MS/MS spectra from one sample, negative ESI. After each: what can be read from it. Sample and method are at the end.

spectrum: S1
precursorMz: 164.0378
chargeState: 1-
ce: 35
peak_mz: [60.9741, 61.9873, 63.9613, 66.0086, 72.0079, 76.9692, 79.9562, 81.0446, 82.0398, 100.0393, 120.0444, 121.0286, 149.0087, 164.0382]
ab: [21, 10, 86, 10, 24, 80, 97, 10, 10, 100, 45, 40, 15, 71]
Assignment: Formula C5H11NO3S, ion [M-H]-. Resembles Methionine sulfoxide (CS(=O)CCC(N)C(=O)O) but not peak for peak; possibly an isomer. Eluted at 555 s.
Peak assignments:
  164.0382 C5H10NO3S- precursor
  100.0393 C4H6NO2-
  76.9692 CHO2S-
  72.0079 C2H2NO2-
  60.9741 CHOS-

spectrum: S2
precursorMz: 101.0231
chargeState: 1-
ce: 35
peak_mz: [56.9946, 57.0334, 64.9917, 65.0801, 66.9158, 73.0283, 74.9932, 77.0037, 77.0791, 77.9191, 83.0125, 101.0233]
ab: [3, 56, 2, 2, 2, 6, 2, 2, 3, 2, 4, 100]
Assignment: Composition C4H5O3-; not identified further. Eluted at 545 s.
Peak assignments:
  101.0233 C4H5O3- precursor
  83.0125 C4H3O2-
  73.0283 C3H5O2-
  57.0334 C3H5O-

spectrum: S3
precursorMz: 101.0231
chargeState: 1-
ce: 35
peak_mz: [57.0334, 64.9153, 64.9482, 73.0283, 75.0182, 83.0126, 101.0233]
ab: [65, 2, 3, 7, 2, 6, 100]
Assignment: Composition C4H5O3-; not identified further. Eluted at 512 s.
Peak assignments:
  101.0233 C4H5O3- precursor
  83.0126 C4H3O2-
  73.0283 C3H5O2-
  57.0334 C3H5O-

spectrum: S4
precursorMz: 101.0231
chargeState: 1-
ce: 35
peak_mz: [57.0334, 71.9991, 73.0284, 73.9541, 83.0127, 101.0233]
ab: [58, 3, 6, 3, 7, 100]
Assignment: Composition C4H5O3-; not identified further. Eluted at 479 s.
Peak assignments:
  101.0233 C4H5O3- precursor
  83.0127 C4H3O2-
  73.0284 C3H5O2-
  57.0334 C3H5O-

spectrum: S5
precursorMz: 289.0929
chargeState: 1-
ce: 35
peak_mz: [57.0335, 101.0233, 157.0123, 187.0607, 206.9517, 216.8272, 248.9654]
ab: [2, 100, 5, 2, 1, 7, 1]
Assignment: Ion C12H17O8-; neutral C12H18O8, RDBE 4; structure open. Eluted at 507 s.
Peak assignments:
  157.0123 C6H5O5-
  101.0233 C4H5O3-

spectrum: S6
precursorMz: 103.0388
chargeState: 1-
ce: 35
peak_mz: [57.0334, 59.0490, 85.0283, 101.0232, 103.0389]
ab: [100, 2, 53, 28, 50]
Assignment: Composition C4H7O3-; not identified further. Eluted at 445 s.
Peak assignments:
  103.0389 C4H7O3- precursor
  85.0283 C4H5O2-
  57.0334 C3H5O-

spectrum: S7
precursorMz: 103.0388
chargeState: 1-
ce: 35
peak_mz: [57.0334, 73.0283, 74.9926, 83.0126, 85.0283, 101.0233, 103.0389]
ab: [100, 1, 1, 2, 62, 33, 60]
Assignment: Composition C4H7O3-; not identified further. Eluted at 545 s.
Peak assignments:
  103.0389 C4H7O3- precursor
  85.0283 C4H5O2-
  57.0334 C3H5O-

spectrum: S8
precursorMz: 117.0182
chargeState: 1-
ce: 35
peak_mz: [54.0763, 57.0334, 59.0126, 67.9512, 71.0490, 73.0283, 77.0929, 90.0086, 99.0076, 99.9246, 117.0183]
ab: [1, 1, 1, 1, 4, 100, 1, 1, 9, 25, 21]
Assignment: Composition C4H5O4-; not identified further. Eluted at 442 s.
Peak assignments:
  117.0183 C4H5O4- precursor
  99.0076 C4H3O3-
  73.0283 C3H5O2-

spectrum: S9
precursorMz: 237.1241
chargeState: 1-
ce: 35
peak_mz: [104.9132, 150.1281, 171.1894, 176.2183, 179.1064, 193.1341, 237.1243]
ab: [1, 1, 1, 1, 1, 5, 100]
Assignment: Composition C12H17N2O3-; not identified further. Eluted at 437 s.
Peak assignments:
  237.1243 C12H17N2O3- precursor
  193.1341 C11H17N2O-
  179.1064 C11H15O2-
  150.1281 C10H16N-

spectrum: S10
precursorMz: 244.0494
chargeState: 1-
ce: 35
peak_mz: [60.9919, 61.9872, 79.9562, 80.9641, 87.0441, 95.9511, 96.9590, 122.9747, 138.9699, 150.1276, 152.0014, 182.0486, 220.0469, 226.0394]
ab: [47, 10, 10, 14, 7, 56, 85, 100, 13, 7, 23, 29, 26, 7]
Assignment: Composition C6H14NO7S-; not identified further. Eluted at 429 s.
Peak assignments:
  182.0486 C5H12NO4S-
  152.0014 C3H6NO4S-
  138.9699 C2H3O5S-
  122.9747 C2H3O4S-
  96.9590 HO4S-
  87.0441 C4H7O2-
  80.9641 HO3S-
  60.9919 CHO3-

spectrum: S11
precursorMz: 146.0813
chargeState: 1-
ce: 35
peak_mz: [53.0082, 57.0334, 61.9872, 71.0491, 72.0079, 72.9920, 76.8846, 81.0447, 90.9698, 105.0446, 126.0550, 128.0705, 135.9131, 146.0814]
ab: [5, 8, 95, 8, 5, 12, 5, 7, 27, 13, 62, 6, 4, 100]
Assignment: Composition C6H12NO3-; not identified further. Eluted at 533 s.
Peak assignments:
  146.0814 C6H12NO3- precursor
  128.0705 C6H10NO2-
  72.9920 C2HO3-
  72.0079 C2H2NO2-
  71.0491 C4H7O-
  57.0334 C3H5O-

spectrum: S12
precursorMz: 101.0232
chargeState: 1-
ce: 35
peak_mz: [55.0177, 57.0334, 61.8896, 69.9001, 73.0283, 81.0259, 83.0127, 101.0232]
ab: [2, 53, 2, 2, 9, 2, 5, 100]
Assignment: Composition C4H5O3-; not identified further. Eluted at 523 s.
Peak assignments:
  101.0232 C4H5O3- precursor
  83.0127 C4H3O2-
  73.0283 C3H5O2-
  57.0334 C3H5O-

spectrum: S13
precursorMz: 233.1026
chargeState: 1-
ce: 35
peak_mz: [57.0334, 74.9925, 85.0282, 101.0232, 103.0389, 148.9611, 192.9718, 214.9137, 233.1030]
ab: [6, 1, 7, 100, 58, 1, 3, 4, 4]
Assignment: Best ion formula, uncertain: C10H17O6-. Eluted at 506 s.
Peak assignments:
  233.1030 C10H17O6- precursor
  103.0389 C4H7O3-
  101.0232 C4H5O3-
  85.0282 C4H5O2-
  57.0334 C3H5O-

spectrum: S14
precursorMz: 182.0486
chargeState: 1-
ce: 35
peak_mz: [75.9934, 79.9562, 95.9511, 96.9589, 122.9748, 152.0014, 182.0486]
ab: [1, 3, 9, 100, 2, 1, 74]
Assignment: Best ion formula, uncertain: C5H12NO4S-. Eluted at 455 s.
Peak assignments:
  182.0486 C5H12NO4S- precursor
  96.9589 HO4S-

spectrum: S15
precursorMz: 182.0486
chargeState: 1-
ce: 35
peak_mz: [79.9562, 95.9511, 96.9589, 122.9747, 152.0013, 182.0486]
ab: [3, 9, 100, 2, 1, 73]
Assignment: Best ion formula, uncertain: C5H12NO4S-. Eluted at 433 s.
Peak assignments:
  182.0486 C5H12NO4S- precursor
  96.9589 HO4S-

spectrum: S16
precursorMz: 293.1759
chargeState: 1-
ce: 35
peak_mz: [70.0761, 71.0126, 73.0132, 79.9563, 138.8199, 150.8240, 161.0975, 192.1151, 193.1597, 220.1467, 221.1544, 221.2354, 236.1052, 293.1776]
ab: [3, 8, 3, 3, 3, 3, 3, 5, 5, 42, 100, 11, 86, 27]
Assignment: C17H25O4-; most likely C17H26O4 as [M-H]-. No structure assigned. Eluted at 527 s.
Peak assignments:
  221.1544 C14H21O2-
  193.1597 C13H21O-
  71.0126 C3H3O2-
Structure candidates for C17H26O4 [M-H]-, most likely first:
  CC(C)(C)C1=CC(O)(CCC(=O)O)C=C(C(C)(C)C)C1=O: 31%
  CCOC(=O)C1=CC(O)(C(C)(C)C)C(=O)C(C(C)(C)C)=C1: 4%
  (3,5-ditert-butyl-4-hydroxyphenyl) 3-hydroxypropanoate, CC(C)(C)c1cc(OC(=O)CCO)cc(C(C)(C)C)c1O: 4%
  other: 61%

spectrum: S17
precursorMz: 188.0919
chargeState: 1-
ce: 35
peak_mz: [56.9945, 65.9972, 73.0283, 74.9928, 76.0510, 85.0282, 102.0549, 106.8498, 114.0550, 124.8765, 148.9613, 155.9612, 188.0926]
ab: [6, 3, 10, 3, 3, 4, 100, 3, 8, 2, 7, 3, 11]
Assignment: Composition C8H14NO4-; not identified further. Class: Carboxylic acids and derivatives. Eluted at 477 s.
Peak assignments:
  188.0926 C8H14NO4- precursor
  114.0550 C5H8NO2-
  102.0549 C4H8NO2-
  73.0283 C3H5O2-

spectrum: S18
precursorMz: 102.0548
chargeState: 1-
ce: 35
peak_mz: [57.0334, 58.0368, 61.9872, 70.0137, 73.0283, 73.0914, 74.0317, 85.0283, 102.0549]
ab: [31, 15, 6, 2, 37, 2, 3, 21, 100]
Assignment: Composition C4H8NO2-; not identified further. Eluted at 516 s.
Peak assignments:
  102.0549 C4H8NO2- precursor
  85.0283 C4H5O2-
  73.0283 C3H5O2-
  57.0334 C3H5O-

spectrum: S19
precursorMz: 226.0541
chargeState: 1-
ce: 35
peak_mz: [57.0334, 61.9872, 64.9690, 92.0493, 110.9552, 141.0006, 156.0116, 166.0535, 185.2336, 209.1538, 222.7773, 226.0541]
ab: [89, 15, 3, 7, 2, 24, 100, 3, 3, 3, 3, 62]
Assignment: Composition C10H12NO3S-; not identified further. Eluted at 493 s.
Peak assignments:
  226.0541 C10H12NO3S- precursor
  156.0116 C6H6NO2S-
  141.0006 C6H5O2S-
  92.0493 C6H6N-
  57.0334 C3H5O-

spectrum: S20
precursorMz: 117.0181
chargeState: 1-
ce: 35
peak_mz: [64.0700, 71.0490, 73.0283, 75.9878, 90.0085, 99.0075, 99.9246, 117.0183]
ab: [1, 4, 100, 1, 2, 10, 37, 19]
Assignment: C4H5O4-; most likely C4H6O4 as [M-H]-. No structure assigned. Eluted at 427 s.
Peak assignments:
  117.0183 C4H5O4- precursor
  99.0075 C4H3O3-
  73.0283 C3H5O2-
Structure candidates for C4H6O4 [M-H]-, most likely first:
  Succinic acid, O=C(O)CCC(=O)O: 38%
  other: 62%

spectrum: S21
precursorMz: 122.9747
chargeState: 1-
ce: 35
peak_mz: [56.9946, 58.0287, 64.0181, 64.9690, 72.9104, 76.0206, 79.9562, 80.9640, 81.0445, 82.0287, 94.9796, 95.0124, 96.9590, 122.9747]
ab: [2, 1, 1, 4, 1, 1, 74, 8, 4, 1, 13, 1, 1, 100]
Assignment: Composition C2H3O4S-; not identified further. Eluted at 450 s.
Peak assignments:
  122.9747 C2H3O4S- precursor
  94.9796 CH3O3S-
  80.9640 HO3S-
  64.9690 HO2S-

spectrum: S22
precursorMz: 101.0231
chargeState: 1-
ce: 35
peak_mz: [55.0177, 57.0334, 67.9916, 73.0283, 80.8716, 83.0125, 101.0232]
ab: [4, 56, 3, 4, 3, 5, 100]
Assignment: Composition C4H5O3-; not identified further. Eluted at 469 s.
Peak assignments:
  101.0232 C4H5O3- precursor
  83.0125 C4H3O2-
  73.0283 C3H5O2-
  57.0334 C3H5O-
  55.0177 C3H3O-

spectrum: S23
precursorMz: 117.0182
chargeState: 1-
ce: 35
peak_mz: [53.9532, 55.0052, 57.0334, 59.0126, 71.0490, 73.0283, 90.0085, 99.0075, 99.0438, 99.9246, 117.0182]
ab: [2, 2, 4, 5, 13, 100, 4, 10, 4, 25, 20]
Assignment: Composition C4H5O4-; not identified further. Eluted at 539 s.
Peak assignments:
  117.0182 C4H5O4- precursor
  99.0075 C4H3O3-
  73.0283 C3H5O2-
  59.0126 C2H3O2-

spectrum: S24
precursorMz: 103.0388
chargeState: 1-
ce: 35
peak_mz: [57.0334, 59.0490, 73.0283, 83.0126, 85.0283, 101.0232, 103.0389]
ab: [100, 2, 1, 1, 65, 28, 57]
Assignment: Composition C4H7O3-; not identified further. Eluted at 523 s.
Peak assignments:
  103.0389 C4H7O3- precursor
  85.0283 C4H5O2-
  57.0334 C3H5O-

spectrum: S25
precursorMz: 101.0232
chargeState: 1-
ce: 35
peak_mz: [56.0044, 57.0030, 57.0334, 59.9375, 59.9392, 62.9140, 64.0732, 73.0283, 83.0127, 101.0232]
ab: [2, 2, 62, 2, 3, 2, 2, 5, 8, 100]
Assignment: Composition C4H5O3-; not identified further. Eluted at 434 s.
Peak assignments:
  101.0232 C4H5O3- precursor
  83.0127 C4H3O2-
  73.0283 C3H5O2-
  57.0334 C3H5O-

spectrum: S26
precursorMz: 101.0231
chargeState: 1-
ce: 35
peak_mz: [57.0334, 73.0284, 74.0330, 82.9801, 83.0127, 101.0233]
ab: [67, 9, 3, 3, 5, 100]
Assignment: Composition C4H5O3-; not identified further. Eluted at 490 s.
Peak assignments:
  101.0233 C4H5O3- precursor
  83.0127 C4H3O2-
  73.0284 C3H5O2-
  57.0334 C3H5O-

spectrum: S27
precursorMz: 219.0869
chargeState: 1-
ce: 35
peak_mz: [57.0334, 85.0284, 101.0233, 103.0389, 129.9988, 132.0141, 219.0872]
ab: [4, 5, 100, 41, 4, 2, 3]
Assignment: Composition C9H15O6-; not identified further. Eluted at 554 s.
Peak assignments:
  219.0872 C9H15O6- precursor
  103.0389 C4H7O3-
  101.0233 C4H5O3-
  85.0284 C4H5O2-
  57.0334 C3H5O-

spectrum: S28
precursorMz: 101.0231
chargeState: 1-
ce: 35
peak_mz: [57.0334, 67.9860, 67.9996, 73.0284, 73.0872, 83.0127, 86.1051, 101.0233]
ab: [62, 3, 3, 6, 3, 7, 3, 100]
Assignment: Composition C4H5O3-; not identified further. Eluted at 457 s.
Peak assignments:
  101.0233 C4H5O3- precursor
  83.0127 C4H3O2-
  73.0284 C3H5O2-
  57.0334 C3H5O-

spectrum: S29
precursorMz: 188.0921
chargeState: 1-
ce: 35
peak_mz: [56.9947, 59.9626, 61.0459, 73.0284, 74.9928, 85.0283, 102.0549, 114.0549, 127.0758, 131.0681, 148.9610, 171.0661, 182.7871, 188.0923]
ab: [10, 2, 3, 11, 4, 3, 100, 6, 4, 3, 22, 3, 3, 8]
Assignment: C8H14NO4-; most likely C8H15NO4 as [M-H]-. No structure assigned. Class: Carboxylic acids and derivatives. Eluted at 497 s.
Peak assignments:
  188.0923 C8H14NO4- precursor
  114.0549 C5H8NO2-
  102.0549 C4H8NO2-
  73.0284 C3H5O2-
Structure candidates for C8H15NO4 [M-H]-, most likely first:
  3-(2-carboxypropylamino)-2-methylpropanoic acid, CC(CNCC(C)C(=O)O)C(=O)O: 40%
  methyl 3-[(3-methoxy-3-oxopropyl)amino]propanoate, COC(=O)CCNCCC(=O)OC: 5%
  other: 55%

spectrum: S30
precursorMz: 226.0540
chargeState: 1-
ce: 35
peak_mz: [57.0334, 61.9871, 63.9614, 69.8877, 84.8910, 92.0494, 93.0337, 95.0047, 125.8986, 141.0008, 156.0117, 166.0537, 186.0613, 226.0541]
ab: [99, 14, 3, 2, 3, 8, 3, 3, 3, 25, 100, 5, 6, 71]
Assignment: Composition C10H12NO3S-; not identified further. Eluted at 508 s.
Peak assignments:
  226.0541 C10H12NO3S- precursor
  156.0117 C6H6NO2S-
  141.0008 C6H5O2S-
  92.0494 C6H6N-
  57.0334 C3H5O-

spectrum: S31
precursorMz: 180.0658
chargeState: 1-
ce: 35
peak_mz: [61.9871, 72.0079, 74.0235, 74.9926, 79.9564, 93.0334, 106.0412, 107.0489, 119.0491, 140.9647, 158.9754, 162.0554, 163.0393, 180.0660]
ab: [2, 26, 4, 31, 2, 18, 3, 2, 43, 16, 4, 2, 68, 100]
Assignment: Neutral formula C9H11NO3 ([M-H]-); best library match Tyrosine, SMILES NC(Cc1ccc(O)cc1)C(=O)O. Eluted at 542 s.
Peak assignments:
  180.0660 C9H10NO3- precursor
  163.0393 C9H7O3-
  162.0554 C9H8NO2-
  119.0491 C8H7O-
  107.0489 C7H7O-
  93.0334 C6H5O-
  74.0235 C2H4NO2- glycinate
  72.0079 C2H2NO2-

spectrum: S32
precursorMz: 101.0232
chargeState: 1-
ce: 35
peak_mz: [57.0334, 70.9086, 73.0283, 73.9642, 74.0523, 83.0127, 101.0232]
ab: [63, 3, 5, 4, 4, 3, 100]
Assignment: Composition C4H5O3-; not identified further. Eluted at 445 s.
Peak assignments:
  101.0232 C4H5O3- precursor
  83.0127 C4H3O2-
  73.0283 C3H5O2-
  57.0334 C3H5O-

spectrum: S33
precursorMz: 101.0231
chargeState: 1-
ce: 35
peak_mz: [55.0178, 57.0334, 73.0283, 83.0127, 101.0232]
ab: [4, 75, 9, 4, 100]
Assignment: Composition C4H5O3-; not identified further. Eluted at 535 s.
Peak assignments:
  101.0232 C4H5O3- precursor
  83.0127 C4H3O2-
  73.0283 C3H5O2-
  57.0334 C3H5O-
  55.0178 C3H3O-

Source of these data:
MS platform: Q Exactive
Study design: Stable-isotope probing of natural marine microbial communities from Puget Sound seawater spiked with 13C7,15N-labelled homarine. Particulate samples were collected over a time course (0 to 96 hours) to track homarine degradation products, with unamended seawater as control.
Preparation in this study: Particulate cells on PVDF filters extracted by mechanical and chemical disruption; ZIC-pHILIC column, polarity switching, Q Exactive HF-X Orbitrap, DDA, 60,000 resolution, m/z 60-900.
Method: HILIC negative mode DDA
Run type: standard
Material: standard mix of compounds in water
This injection: chromatography: HILIC; SeQuant ZIC- pHILIC (150 x 2.1mm,5um)
Dataset: Homarine catabolism: Isotope-tracing metabolomics experiments for cruise RC104
